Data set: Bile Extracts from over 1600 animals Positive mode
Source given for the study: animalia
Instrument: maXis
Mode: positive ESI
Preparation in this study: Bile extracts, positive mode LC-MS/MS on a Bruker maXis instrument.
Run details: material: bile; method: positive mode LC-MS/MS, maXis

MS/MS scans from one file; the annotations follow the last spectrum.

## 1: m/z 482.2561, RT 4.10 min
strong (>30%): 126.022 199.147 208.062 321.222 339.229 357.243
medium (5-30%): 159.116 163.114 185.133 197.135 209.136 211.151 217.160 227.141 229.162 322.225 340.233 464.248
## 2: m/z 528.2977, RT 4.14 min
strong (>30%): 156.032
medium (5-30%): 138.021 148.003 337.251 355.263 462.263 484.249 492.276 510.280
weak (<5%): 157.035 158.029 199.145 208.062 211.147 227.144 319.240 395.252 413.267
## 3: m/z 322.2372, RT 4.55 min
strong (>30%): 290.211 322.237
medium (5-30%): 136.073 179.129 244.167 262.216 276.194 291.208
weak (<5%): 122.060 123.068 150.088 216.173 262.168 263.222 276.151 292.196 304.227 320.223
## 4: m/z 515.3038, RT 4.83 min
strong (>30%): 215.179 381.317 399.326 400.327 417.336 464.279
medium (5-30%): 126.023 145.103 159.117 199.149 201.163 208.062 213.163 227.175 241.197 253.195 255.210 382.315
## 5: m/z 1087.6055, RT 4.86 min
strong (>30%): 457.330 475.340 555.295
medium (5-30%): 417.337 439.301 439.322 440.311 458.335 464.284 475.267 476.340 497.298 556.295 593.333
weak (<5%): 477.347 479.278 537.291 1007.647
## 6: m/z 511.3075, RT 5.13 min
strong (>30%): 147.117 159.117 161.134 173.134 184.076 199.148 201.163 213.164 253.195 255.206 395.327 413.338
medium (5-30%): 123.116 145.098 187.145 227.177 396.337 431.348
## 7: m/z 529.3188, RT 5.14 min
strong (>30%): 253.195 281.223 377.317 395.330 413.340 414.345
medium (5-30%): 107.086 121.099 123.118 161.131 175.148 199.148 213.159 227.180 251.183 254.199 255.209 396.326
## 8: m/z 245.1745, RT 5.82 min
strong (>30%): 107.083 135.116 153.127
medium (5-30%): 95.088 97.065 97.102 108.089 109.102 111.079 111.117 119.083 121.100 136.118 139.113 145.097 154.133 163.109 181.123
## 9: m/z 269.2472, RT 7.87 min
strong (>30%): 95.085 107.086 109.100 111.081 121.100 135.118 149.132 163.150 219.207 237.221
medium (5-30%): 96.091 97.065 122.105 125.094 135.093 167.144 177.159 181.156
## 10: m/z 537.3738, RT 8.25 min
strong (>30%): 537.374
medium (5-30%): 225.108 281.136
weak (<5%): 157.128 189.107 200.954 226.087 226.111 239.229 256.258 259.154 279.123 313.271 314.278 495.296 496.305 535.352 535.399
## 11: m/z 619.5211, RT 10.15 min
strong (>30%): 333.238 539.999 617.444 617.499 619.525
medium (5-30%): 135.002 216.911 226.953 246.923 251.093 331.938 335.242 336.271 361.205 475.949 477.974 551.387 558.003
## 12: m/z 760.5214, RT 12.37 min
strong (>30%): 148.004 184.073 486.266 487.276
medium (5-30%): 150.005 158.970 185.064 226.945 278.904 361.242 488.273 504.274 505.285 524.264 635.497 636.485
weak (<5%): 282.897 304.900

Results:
1 (482.2561): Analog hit: taurohyocholic acid | CC(CCC(=O)NCCS(=O)(=O)O)C1CCC2C3C(O)C(O)C4CC(O)CCC4(C)C3CCC12C | [M+H-2H2O]+ | delta +1.9793 | +O -CH2. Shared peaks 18, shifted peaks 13. Ion formula C25H40NO6S+. The formula is firmer than the structure.
Assigned peaks: m/z 464.248 C25H38NO5S+ (loss of H2O); m/z 339.229 C23H31O2+ (loss of C2H9NO4S); m/z 229.162 C13H25OS+; m/z 227.141 C16H19O+; m/z 211.151 C13H23S+; m/z 209.136 C13H21S+; m/z 199.147 C15H19+; m/z 197.135 C12H21S+; m/z 185.133 C14H17+; m/z 163.114 C8H19OS+; m/z 159.116 C12H15+; m/z 126.022 C2H8NO3S+
2 (528.2977): C27H46NO7S+; most likely C27H45NO7S as [M+H]+. No structure assigned. Class: Steroids and steroid derivatives. Estimated probability 0.92.
Chance of each structure for C27H45NO7S [M+H]+: CC(CCC(=O)NC(CO)CS(=O)(=O)O)C1CCC2C3C(=O)CC4CC(O)CCC4(C)C3CCC12C (in silico) (0.20); other (0.80)
Assigned peaks: m/z 492.276 C27H42NO5S+ (loss of 2 H2O); m/z 337.251 C24H33O+ (loss of C3H13NO6S); m/z 319.240 C24H31+; m/z 158.029 C2H8NO7+; m/z 156.032 C3H10NO4S+; m/z 138.021 C3H8NO3S+
3 (322.2372): C19H32NO3+; most likely C19H31NO3 as [M+H]+. No structure assigned.
Chance of each structure for C19H31NO3 [M+H]+: methyl 12-(5-hydroxy-6-methyl-2-pyridinyl)dodecanoate, COC(=O)CCCCCCCCCCCc1ccc(O)c(C)n1 (0.26); other (0.74)
Assigned peaks: m/z 322.237 precursor; m/z 290.211 C18H28NO2+ (loss of CH4O); m/z 276.194 C17H26NO2+ (loss of C2H6O); m/z 262.216 C17H28NO+ (loss of C2H4O2); m/z 216.173 C15H22N+ (loss of C4H10O3); m/z 122.060 C7H8NO+
4 (515.3038): The ion is C27H47O7S+. Estimated probability 1.00.
Assigned peaks: m/z 417.336 C27H45O3+ (loss of H2O4S); m/z 399.326 C24H47O2S+ (loss of C3O5); m/z 381.317 C24H45OS+ (loss of C3H2O6); m/z 255.210 C19H27+; m/z 253.195 C19H25+; m/z 215.179 C16H23+; m/z 213.163 C16H21+; m/z 201.163 C15H21+; m/z 199.149 C15H19+; m/z 159.117 C12H15+; m/z 145.103 C11H13+
5 (1087.6055): The ion is C54H96NaO16S2+. Class: Steroids and steroid derivatives. Estimated probability 1.00.
Assigned peaks: m/z 1007.647 C54H96NaO13S+ (loss of SO3)
6 (511.3075): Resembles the [M+H-2H2O]+ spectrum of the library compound (CC(CCCC(C)(O)COS(=O)(=O)O)C1CCC2C3C(O)CC4CC(O)CCC4(C)C3CC(O)C12C, m/z 497.2931); the precursor differs by +CH2. (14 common, 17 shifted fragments) Ion formula C28H47O6S+. Treat the relationship as a lead only.
Assigned peaks: m/z 431.348 C28H47O3+ (loss of SO3); m/z 413.338 C28H45O2+ (loss of H2O4S); m/z 253.195 C19H25+; m/z 227.177 C17H23+; m/z 213.164 C16H21+; m/z 201.163 C15H21+; m/z 199.148 C15H19+; m/z 173.134 C13H17+; m/z 161.134 C12H17+; m/z 159.117 C12H15+; m/z 147.117 C11H15+; m/z 123.116 C9H15+
7 (529.3188): The ion is C28H49O7S+. Class: Steroids and steroid derivatives.
Assigned peaks: m/z 413.340 C25H49O2S+ (loss of C3O5); m/z 395.330 C25H47OS+ (loss of C3H2O6); m/z 255.209 C19H27+; m/z 253.195 C19H25+; m/z 227.180 C17H23+; m/z 199.148 C15H19+; m/z 175.148 C13H19+; m/z 161.131 C12H17+; m/z 123.118 C9H15+; m/z 107.086 C8H11+
8 (245.1745): C13H25O4+; most likely C13H24O4 as [M+H]+. No structure assigned.
Assigned peaks: m/z 181.123 C11H17O2+ (loss of C2H8O2); m/z 153.127 C10H17O+ (loss of C3H8O3); m/z 135.116 C10H15+ (loss of C3H10O4); m/z 121.100 C9H13+ (loss of C4H12O4); m/z 111.117 C8H15+ (loss of C5H10O4); m/z 111.079 C7H11O+ (loss of C6H14O3); m/z 109.102 C8H13+ (loss of C5H12O4); m/z 97.102 C7H13+ (loss of C6H12O4); m/z 97.065 C6H9O+ (loss of C7H16O3)
9 (269.2472): The ion is C17H33O2+. Estimated probability 1.00.
Assigned peaks: m/z 237.221 C16H29O+ (loss of CH4O); m/z 167.144 C11H19O+ (loss of C6H14O); m/z 135.118 C10H15+ (loss of C7H18O2); m/z 121.100 C9H13+ (loss of C8H20O2); m/z 111.081 C7H11O+ (loss of C10H22O); m/z 109.100 C8H13+ (loss of C9H20O2); m/z 107.086 C8H11+ (loss of C9H22O2); m/z 97.065 C6H9O+ (loss of C11H24O); m/z 95.085 C7H11+ (loss of C10H22O2)
10 (537.3738): C29H54NaO7+; most likely C29H54O7 as [M+Na]+. No structure assigned. Another ion of the same compound would help confirm this.
Assigned peaks: m/z 537.374 precursor; m/z 313.271 C19H37O3+; m/z 259.154 C13H23O5+; m/z 225.108 C10H18NaO4+
11 (619.5211): No confident match or formula.
12 (760.5214): ether phosphatidylcholine; PC O-36:8; C44H74NO7P; [M+H]+. Only the total of carbons and double bonds is known.
Assigned peaks: m/z 486.266 C24H41NO7P+; m/z 184.073 C5H15NO4P+; m/z 158.970 CH4O7P+
